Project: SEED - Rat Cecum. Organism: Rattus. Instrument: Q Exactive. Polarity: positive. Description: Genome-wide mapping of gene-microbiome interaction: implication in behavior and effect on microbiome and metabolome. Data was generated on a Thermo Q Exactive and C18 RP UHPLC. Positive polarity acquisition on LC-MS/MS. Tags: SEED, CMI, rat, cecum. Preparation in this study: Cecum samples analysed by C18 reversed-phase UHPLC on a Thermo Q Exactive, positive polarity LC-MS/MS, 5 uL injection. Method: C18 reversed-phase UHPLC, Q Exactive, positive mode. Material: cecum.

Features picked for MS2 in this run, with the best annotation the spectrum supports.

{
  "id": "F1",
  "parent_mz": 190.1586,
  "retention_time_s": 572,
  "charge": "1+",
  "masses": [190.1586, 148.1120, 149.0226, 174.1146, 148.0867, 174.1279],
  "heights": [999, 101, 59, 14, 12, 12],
  "assignment": ["precursor", "C10H14N+ loss of C3H6", "", "", "", "C12H16N+ loss of CH4"]
}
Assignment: Ion formula C13H20N+; adduct and structure open.
Chance of each structure for C13H19N [M+H]+: 3,3-dimethyl-6-propan-2-yl-1,2-dihydroindole, CC(C)c1ccc2c(c1)NCC2(C)C (4%); 2-methyl-8-propan-2-yl-1,2,3,4-tetrahydroquinoline, CC1CCc2cccc(C(C)C)c2N1 (4%); 3,3-dimethyl-7-propan-2-yl-1,2-dihydroindole, CC(C)c1cccc2c1NCC2(C)C (4%); other (88%)

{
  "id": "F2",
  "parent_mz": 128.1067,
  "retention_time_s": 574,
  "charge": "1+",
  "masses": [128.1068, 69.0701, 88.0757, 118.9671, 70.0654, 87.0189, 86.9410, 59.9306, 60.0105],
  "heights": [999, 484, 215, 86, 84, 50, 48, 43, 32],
  "assignment": ["precursor", "C5H9+ loss of C2H5NO", "C4H10NO+ loss of C3H4", "", "C4H8N+ loss of C3H6O", "", "", "", ""]
}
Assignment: Ion formula C7H14NO+; adduct and structure open.
Chance of each structure for C7H13NO [M+H]+: 1-acetylpiperidine, CC(=O)N1CCCCC1 (13%); other (87%)

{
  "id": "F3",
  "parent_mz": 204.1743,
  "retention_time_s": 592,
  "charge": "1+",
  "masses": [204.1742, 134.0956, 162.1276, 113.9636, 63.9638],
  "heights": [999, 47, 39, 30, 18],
  "assignment": ["precursor", "C9H12N+ loss of C5H10", "C11H16N+ loss of C3H6", "", ""]
}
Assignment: Ion formula C14H22N+; adduct and structure open.

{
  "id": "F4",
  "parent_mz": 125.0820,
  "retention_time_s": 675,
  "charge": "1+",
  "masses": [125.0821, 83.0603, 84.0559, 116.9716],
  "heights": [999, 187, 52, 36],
  "assignment": ["precursor", "C4H7N2+ loss of CH2N2", "C3H6N3+ loss of C2H3N", ""]
}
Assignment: C5H9N4+; most likely C5H8N4 as [M+H]+. No structure assigned.
